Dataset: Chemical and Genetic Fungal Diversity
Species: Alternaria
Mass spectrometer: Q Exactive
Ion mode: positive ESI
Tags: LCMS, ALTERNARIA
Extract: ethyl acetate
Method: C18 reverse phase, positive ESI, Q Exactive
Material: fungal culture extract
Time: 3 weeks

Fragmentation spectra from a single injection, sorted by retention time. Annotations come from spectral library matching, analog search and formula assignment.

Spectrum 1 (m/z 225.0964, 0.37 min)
1) 55.054 [33] C4H7+
2) 69.033 [100] C4H5O+
3) 83.049 [49] C5H7O+
4) 85.028 [39] C4H5O2+
5) 93.070 [37] C7H9+
6) 101.060 [52] C5H9O2+
7) 111.044 [36] C6H7O2+
8) 121.065 [27]
9) 125.071 [34]
10) 129.054 [71] C6H9O3+ loss of C2H8O4
11) 147.065 [31] C6H11O4+ loss of C2H6O3
12) 165.054 [62]
13) 184.096 [38]
14) 189.076 [55] C8H13O5+ loss of 2 H2O
Call: Ion C8H17O7+, likely [M+H]+ of C8H16O7; structure open.

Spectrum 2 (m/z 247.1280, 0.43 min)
1) 62.060 [7] C2H8NO+
2) 72.081 [8] C4H10N+
3) 73.028 [9] C3H5O2+
4) 81.033 [5] C5H5O+
5) 86.096 [100] C5H12N+
6) 102.091 [34] C5H12NO+
7) 106.086 [9] C4H12NO2+
8) 109.028 [6] C6H5O2+
9) 127.039 [9] C6H7O3+
10) 146.117 [14] C7H16NO2+
11) 159.116 [4]
12) 187.148 [6]
13) 228.066 [5]
14) 247.130 [8] C10H19N2O5+ (precursor)
Call: Ion C10H19N2O5+, likely [M+H]+ of C10H18N2O5; structure open.
Structure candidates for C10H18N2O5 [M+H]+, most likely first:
  5% Asp-Ile, CCC(C)C(NC(=O)C(N)CC(=O)O)C(=O)O
  5% Ile-Asp, CCC(C)C(N)C(=O)NC(CC(=O)O)C(=O)O
  90% none of these

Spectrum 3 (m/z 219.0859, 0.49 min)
1) 60.045 [9]
2) 69.033 [82] C4H5O+
3) 71.049 [11] C4H7O+
4) 72.081 [21]
5) 73.084 [11]
6) 81.033 [80] C5H5O+
7) 86.096 [10]
8) 99.044 [100] C5H7O2+
9) 113.059 [8] C6H9O2+
10) 120.057 [26] C8H8O+•
11) 132.102 [9]
12) 141.054 [15] C7H9O3+ loss of C2H6O3
13) 159.065 [62] C7H11O4+ loss of C2H4O2
14) 173.128 [9]
Call: Ion C9H15O6+, likely [M+H]+ of C9H14O6; structure open.

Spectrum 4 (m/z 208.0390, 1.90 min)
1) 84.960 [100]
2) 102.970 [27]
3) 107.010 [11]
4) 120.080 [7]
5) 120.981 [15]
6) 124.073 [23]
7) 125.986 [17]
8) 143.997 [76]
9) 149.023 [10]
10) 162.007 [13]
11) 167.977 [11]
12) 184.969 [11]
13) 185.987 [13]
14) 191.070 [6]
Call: No annotation.

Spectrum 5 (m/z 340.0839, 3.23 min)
1) 69.033 [25] C4H5O+
2) 92.016 [16] C2H6NOS+
3) 110.060 [19] C6H8NO+
4) 120.011 [39] C3H6NO2S+
5) 182.092 [14]
6) 197.044 [49] C9H9O5+
7) 203.070 [23] C12H11O3+
8) 220.096 [62] C12H14NO3+
9) 221.081 [100] C12H13O4+
10) 235.042 [46] C12H11O3S+
11) 246.112 [18] C14H16NO3+ loss of CH2O3S
12) 253.052 [41] C12H13O4S+ loss of C3H5NO2
13) 290.102 [31] C15H16NO5+ loss of H2OS
14) 340.083 [33] C15H18NO6S+ (precursor)
Call: Ion C15H18NO6S+, likely [M+H]+ of C15H17NO6S; structure open.

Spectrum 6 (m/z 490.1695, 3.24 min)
1) 89.059 [3]
2) 133.086 [2]
3) 139.072 [5]
4) 151.073 [7]
5) 191.070 [2]
6) 193.049 [3]
7) 219.065 [18] C12H11O4+
8) 237.075 [100] C12H13O5+
9) 238.078 [6]
10) 255.065 [3]
11) 259.057 [4]
12) 273.075 [14] C15H13O5+
13) 291.085 [2]
14) 441.153 [2]
Call: Ion formula C24H28NO10+; adduct and structure open.

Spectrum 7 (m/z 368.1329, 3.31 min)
1) 69.033 [66] C4H5O+
2) 84.044 [19] C4H6NO+
3) 130.050 [11] C5H8NO3+
4) 192.065 [12] C10H10NO3+
5) 220.060 [7] C11H10NO4+
6) 240.086 [21] C11H14NO5+
7) 242.029 [14] C9H8NO7+
8) 258.097 [43] C11H16NO6+
9) 266.065 [100] C12H12NO6+
10) 267.069 [8]
11) 284.076 [9] C12H14NO7+ loss of C5H8O
12) 300.107 [13] C13H18NO7+ loss of C4H4O
13) 302.086 [55] C12H16NO8+ loss of C5H6
14) 368.133 [51] C17H22NO8+ (precursor)
Call: Ion C17H22NO8+, likely [M+H]+ of C17H21NO8; structure open.

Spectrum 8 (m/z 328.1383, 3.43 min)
1) 69.033 [9] C4H5O+
2) 88.039 [48] C3H6NO2+
3) 170.081 [12] C8H12NO3+
4) 196.060 [8] C9H10NO4+
5) 212.091 [20] C10H14NO4+
6) 214.070 [16] C9H12NO5+
7) 216.086 [60] C9H14NO5+
8) 224.055 [6] C10H10NO5+
9) 240.086 [15] C11H14NO5+ loss of C4H8O2
10) 242.065 [20] C10H12NO6+ loss of C5H10O
11) 258.097 [100] C11H16NO6+ loss of C4H6O
12) 259.100 [7]
13) 260.076 [84] C10H14NO7+ loss of C5H8
14) 328.138 [62] C15H22NO7+ (precursor)
Call: Ion formula C15H22NO7+; adduct and structure open.

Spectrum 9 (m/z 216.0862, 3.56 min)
1) 62.060 [1]
2) 69.033 [9] C4H5O+
3) 70.029 [1]
4) 88.039 [2] C3H6NO2+
5) 111.044 [2] C6H7O2+
6) 112.039 [4] C5H6NO2+
7) 152.070 [3] C8H10NO2+ loss of CH2O2 + H2O
8) 156.029 [3] C6H6NO4+ loss of C3H8O
9) 175.074 [1]
10) 180.065 [5] C9H10NO3+ loss of 2 H2O
11) 189.091 [1]
12) 198.076 [30] C9H12NO4+ loss of H2O
13) 199.079 [2]
14) 216.086 [100] C9H14NO5+ (precursor)
Call: Ion formula C9H14NO5+; adduct and structure open.

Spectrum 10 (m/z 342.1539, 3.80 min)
1) 56.050 [15] C3H6N+
2) 69.033 [12] C4H5O+
3) 102.055 [89] C4H8NO2+
4) 168.065 [9] C8H10NO3+
5) 184.096 [15] C9H14NO3+
6) 210.076 [7] C10H12NO4+
7) 226.107 [11] C11H16NO4+
8) 228.086 [25] C10H14NO5+
9) 230.102 [56] C10H16NO5+
10) 254.102 [13] C12H16NO5+ loss of C4H8O2
11) 256.081 [25] C11H14NO6+ loss of C5H10O
12) 272.112 [80] C12H18NO6+ loss of C4H6O
13) 274.092 [100] C11H16NO7+ loss of C5H8
14) 342.153 [75] C16H24NO7+ (precursor)
Call: Ion formula C16H24NO7+; adduct and structure open.

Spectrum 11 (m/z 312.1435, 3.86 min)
1) 69.033 [8] C4H5O+
2) 153.054 [5] C8H9O3+
3) 156.011 [5]
4) 156.077 [6]
5) 182.081 [21] C9H12NO3+
6) 184.060 [14] C8H10NO4+
7) 200.091 [44] C9H14NO4+
8) 208.060 [9] C10H10NO4+
9) 224.091 [7] C11H14NO4+ loss of C4H8O2
10) 226.070 [9] C10H12NO5+ loss of C5H10O
11) 242.102 [100] C11H16NO5+ loss of C4H6O
12) 243.105 [6]
13) 244.081 [96] C10H14NO6+ loss of C5H8
14) 312.143 [55] C15H22NO6+ (precursor)
Call: Ion formula C15H22NO6+; adduct and structure open.

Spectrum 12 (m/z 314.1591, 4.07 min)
1) 69.033 [5] C4H5O+
2) 70.029 [3]
3) 100.039 [2]
4) 168.101 [4] C9H14NO2+
5) 180.065 [10] C9H10NO3+
6) 198.076 [23] C9H12NO4+
7) 200.091 [3]
8) 242.101 [3]
9) 244.081 [100] C10H14NO6+ loss of C5H10
10) 245.084 [6]
11) 287.070 [6]
12) 296.148 [50] C15H22NO5+ loss of H2O
13) 297.151 [4]
14) 314.160 [3] C15H24NO6+ (precursor)
Call: Ion C15H24NO6+, likely [M+H]+ of C15H23NO6; structure open.

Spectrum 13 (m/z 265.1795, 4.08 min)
1) 107.085 [21] C8H11+
2) 109.101 [20] C8H13+
3) 133.101 [40] C10H13+
4) 139.075 [26]
5) 145.101 [23] C11H13+
6) 159.116 [80] C12H15+
7) 161.096 [41] C11H13O+
8) 167.106 [30]
9) 179.106 [43] C11H15O2+ loss of C5H10O
10) 187.148 [41] C14H19+ loss of C2H6O3
11) 201.163 [33] C15H21+ loss of CH2O2 + H2O
12) 219.174 [19] C15H23O+ loss of CH2O2
13) 229.158 [24] C16H21O+ loss of 2 H2O
14) 247.169 [100] C16H23O2+ loss of H2O
Call: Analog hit: 9a-hydroxy-3,4a,5-trimethyl-5,6,7,8,8a,9-hexahydro-4H-benzo[f][1]benzofuran-2-one | CC1=C2CC3(C)C(C)CCCC3CC2(O)OC1=O | [M+H]+ | delta +14.0157 | +CH2. 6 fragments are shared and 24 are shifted. Likely C16H24O3, observed as [M+H]+. The scaffold is a hypothesis.

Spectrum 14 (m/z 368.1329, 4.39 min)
1) 69.033 [72] C4H5O+
2) 84.044 [20] C4H6NO+
3) 130.050 [11] C5H8NO3+
4) 192.065 [13] C10H10NO3+
5) 212.091 [6] C10H14NO4+
6) 240.086 [19] C11H14NO5+
7) 242.029 [14] C9H8NO7+
8) 258.097 [44] C11H16NO6+
9) 266.065 [100] C12H12NO6+
10) 267.069 [7]
11) 284.076 [9] C12H14NO7+ loss of C5H8O
12) 300.107 [13] C13H18NO7+ loss of C4H4O
13) 302.086 [59] C12H16NO8+ loss of C5H6
14) 368.133 [58] C17H22NO8+ (precursor)
Call: Ion C17H22NO8+, likely [M+H]+ of C17H21NO8; structure open.

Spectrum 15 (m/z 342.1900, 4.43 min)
1) 95.049 [6] C6H7O+
2) 123.044 [6] C7H7O2+
3) 145.101 [6] C11H13+
4) 187.148 [6] C14H19+
5) 197.129 [8]
6) 212.091 [20] C10H14NO4+
7) 230.065 [7] C9H12NO6+
8) 230.102 [100] C10H16NO5+
9) 231.105 [6]
10) 272.113 [6] C12H18NO6+ loss of C5H10
11) 278.050 [7]
12) 282.169 [63] C15H24NO4+ loss of C2H4O2
13) 283.172 [6]
14) 324.179 [6]
Call: Ion formula C17H28NO6+; adduct and structure open.

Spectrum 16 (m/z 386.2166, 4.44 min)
1) 85.028 [35] C4H5O2+
2) 161.096 [67] C11H13O+
3) 175.111 [34] C12H15O+
4) 177.127 [41] C12H17O+
5) 179.106 [73] C11H15O2+
6) 241.122 [34] C16H17O2+
7) 245.151 [44]
8) 247.166 [88]
9) 255.137 [35] C17H19O2+
10) 283.132 [85] C18H19O3+
11) 301.143 [100] C18H21O4+ loss of CH11NO3
12) 319.153 [62] C18H23O5+ loss of CH9NO2
13) 337.164 [42] C18H25O6+ loss of CH7NO
14) 351.180 [47] C19H27O6+ loss of H2O + NH3
Call: Ion C19H32NO7+, likely [M+NH4]+ of C19H28O7; structure open.

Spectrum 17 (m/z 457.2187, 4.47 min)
1) 71.049 [4] C4H7O+
2) 81.070 [3] C6H9+
3) 95.085 [2] C7H11+
4) 97.065 [3] C6H9O+
5) 111.080 [3] C7H11O+
6) 173.095 [3] C12H13O+
7) 189.091 [3] C12H13O2+
8) 243.135 [12] C14H20NaO2+
9) 283.169 [3] C19H23O2+
10) 303.156 [28] C16H24NaO4+
11) 304.159 [3]
12) 397.197 [9] C22H30NaO5+ loss of C2H4O2
13) 439.283 [3]
14) 457.217 [100] C24H34NaO7+ (precursor)
Call: Ion C24H34NaO7+, likely [M+Na]+ of C24H34O7; structure open.

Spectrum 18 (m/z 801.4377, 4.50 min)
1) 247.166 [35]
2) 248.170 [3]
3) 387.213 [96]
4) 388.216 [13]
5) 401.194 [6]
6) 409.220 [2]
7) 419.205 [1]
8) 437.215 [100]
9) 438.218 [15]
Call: Unknown.

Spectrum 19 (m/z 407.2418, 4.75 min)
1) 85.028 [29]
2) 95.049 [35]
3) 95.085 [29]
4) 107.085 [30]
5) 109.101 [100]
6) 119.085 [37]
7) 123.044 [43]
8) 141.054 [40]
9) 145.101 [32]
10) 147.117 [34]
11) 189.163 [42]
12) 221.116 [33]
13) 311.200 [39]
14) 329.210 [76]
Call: No annotation.

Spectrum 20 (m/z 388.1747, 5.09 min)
1) 107.085 [12] C8H11+
2) 109.101 [12] C8H13+
3) 120.081 [15] C8H10N+
4) 123.044 [12] C7H7O2+
5) 145.101 [16] C11H13+
6) 230.117 [17] C14H16NO2+
7) 247.167 [36]
8) 272.128 [38] C16H18NO3+
9) 274.107 [50] C15H16NO4+
10) 276.123 [48] C15H18NO4+
11) 318.133 [94] C17H20NO5+ loss of C4H6O
12) 320.112 [100] C16H18NO6+ loss of C5H8
13) 327.194 [16]
14) 388.174 [56] C21H26NO6+ (precursor)
Call: Ion formula C21H26NO6+; adduct and structure open.

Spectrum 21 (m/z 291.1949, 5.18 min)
1) 81.070 [17] C6H9+
2) 93.070 [15] C7H9+
3) 95.085 [27] C7H11+
4) 107.049 [18] C7H7O+
5) 109.065 [22] C7H9O+
6) 119.085 [15] C9H11+
7) 133.101 [16] C10H13+
8) 137.059 [29] C8H9O2+
9) 161.096 [24] C11H13O+
10) 163.111 [30] C11H15O+
11) 177.127 [21] C12H17O+
12) 179.107 [15] C11H15O2+
13) 273.185 [38] C18H25O2+ loss of H2O
14) 291.197 [100] C18H27O3+ (precursor)
Call: Level 3: related to FA 18:4, with +O -H2 (+13.9793 Da). 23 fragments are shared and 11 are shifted. So [M+H]+ of C18H26O3. The link is tentative.

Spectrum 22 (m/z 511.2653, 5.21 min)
1) 104.107 [1]
2) 345.166 [32] C18H26NaO5+
3) 346.169 [3]
4) 385.197 [2]
5) 403.208 [4] C21H32NaO6+
6) 453.224 [89] C25H34NaO6+ loss of C3H6O
7) 454.227 [13]
8) 469.296 [2]
9) 471.309 [3]
10) 511.265 [100] C28H40NaO7+ (precursor)
Call: Ion C28H40NaO7+, likely [M+Na]+ of C28H40O7; structure open.

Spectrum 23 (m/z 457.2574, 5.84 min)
1) 81.070 [9] C6H9+
2) 95.085 [10] C7H11+
3) 99.044 [43] C5H7O2+
4) 107.085 [9] C8H11+
5) 109.101 [10] C8H13+
6) 127.039 [14] C6H7O3+
7) 137.059 [9] C8H9O2+
8) 189.091 [17] C12H13O2+
9) 265.158 [9] C19H21O+
10) 283.169 [100] C19H23O2+
11) 284.172 [12]
12) 411.250 [14]
13) 439.286 [8]
14) 457.256 [70] C27H37O6+ (precursor)
Call: Ion formula C27H37O6+; adduct and structure open. Class: Steroids and steroid derivatives.

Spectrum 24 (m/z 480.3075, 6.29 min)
1) 308.294 [100] C20H38NO+
2) 309.297 [12]
3) 338.276 [1]
4) 371.218 [2]
5) 438.224 [2]
6) 439.229 [1]
7) 445.293 [1]
Call: Ion formula C23H47NO7P+; adduct and structure open.
Structure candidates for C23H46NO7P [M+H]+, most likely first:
  77% GP-NAE 18:1, CCCCCCCCC=CCCCCCCCC(=O)NCCOP(=O)(O)OCC(O)CO
  23% none of these

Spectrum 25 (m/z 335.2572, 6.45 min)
1) 67.054 [42] C5H7+
2) 71.013 [42]
3) 81.070 [69] C6H9+
4) 95.085 [82] C7H11+
5) 109.101 [58] C8H13+
6) 121.101 [21]
7) 123.116 [38] C9H15+
8) 137.132 [29] C10H17+
9) 151.148 [22] C11H19+
10) 163.148 [29] C12H19+
11) 177.163 [39] C13H21+
12) 223.169 [25] C14H23O2+
13) 247.241 [23]
14) 335.256 [100] C21H35O3+ (precursor)
Call: Level 3: related to FA 18:3, with +C3H4O (+56.0262 Da). (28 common, 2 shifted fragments) So [M+H]+ of C21H34O3. The link is tentative.

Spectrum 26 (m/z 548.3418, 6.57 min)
1) 67.054 [36] C5H7+
2) 69.070 [24] C5H9+
3) 81.070 [57] C6H9+
4) 83.085 [22] C6H11+
5) 95.085 [62] C7H11+
6) 109.101 [40] C8H13+
7) 119.085 [28] C9H11+
8) 121.101 [25]
9) 123.116 [34] C9H15+
10) 135.117 [22] C10H15+
11) 161.132 [21] C12H17+
12) 245.226 [78] C18H29+
13) 263.236 [100] C18H31O+
14) 337.273 [82] C21H37O3+
Call: Ion C27H50NO10+, likely [M+NH4]+ of C27H46O10; structure open.

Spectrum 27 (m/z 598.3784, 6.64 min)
1) 69.033 [9] C4H5O+
2) 81.033 [9] C5H5O+
3) 81.070 [9] C6H9+
4) 85.028 [10] C4H5O2+
5) 95.085 [11] C7H11+
6) 97.028 [24] C5H5O2+
7) 99.044 [36] C5H7O2+
8) 109.028 [34] C6H5O2+
9) 127.039 [100] C6H7O3+
10) 138.091 [20]
11) 145.049 [18] C6H9O4+
12) 239.236 [18] C16H31O+
13) 383.278 [26]
14) 401.288 [37] C22H41O6+
Call: Ion formula C28H56NO12+; adduct and structure open.

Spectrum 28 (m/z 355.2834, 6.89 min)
1) 57.070 [34] C4H9+
2) 67.054 [32] C5H7+
3) 69.070 [45] C5H9+
4) 71.085 [42] C5H11+
5) 81.070 [70] C6H9+
6) 83.085 [44] C6H11+
7) 95.085 [73] C7H11+
8) 97.101 [32] C7H13+
9) 109.101 [47] C8H13+
10) 123.116 [25] C9H15+
11) 245.226 [24] C18H29+
12) 263.236 [25] C18H31O+ loss of C3H8O3
13) 315.231 [42]
14) 355.284 [100] C21H39O4+ (precursor)
Call: Ion C21H39O4+, likely [M+H]+ of C21H38O4; structure open.

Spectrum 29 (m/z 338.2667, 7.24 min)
1) 67.054 [72] C5H7+
2) 69.070 [48] C5H9+
3) 76.039 [100] C2H6NO2+
4) 81.070 [86] C6H9+
5) 83.085 [48] C6H11+
6) 95.085 [82] C7H11+
7) 97.101 [36] C7H13+
8) 107.085 [38] C8H11+
9) 109.101 [56] C8H13+
10) 193.122 [45]
11) 240.966 [60]
12) 319.226 [60]
13) 320.228 [33]
14) 338.271 [65] C20H36NO3+ (precursor)
Call: [M+H]+ of C20H35NO3. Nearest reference: FA 18:2 amide of glycine; the fit is partial. The chain is known only by its carbons and double bonds.

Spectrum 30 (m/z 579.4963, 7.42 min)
1) 55.054 [35] C4H7+
2) 57.070 [44] C4H9+
3) 69.070 [88] C5H9+
4) 71.085 [38] C5H11+
5) 81.070 [70] C6H9+
6) 83.085 [100] C6H11+
7) 95.085 [79] C7H11+
8) 97.101 [95] C7H13+
9) 109.101 [52] C8H13+
10) 111.117 [40] C8H15+
11) 245.226 [39] C18H29+
12) 263.237 [40] C18H31O+
13) 299.257 [52] C18H35O3+
14) 579.497 [86] C36H67O5+ (precursor)
Call: Ion formula C36H67O5+; adduct and structure open. This ion alone may not settle the call.
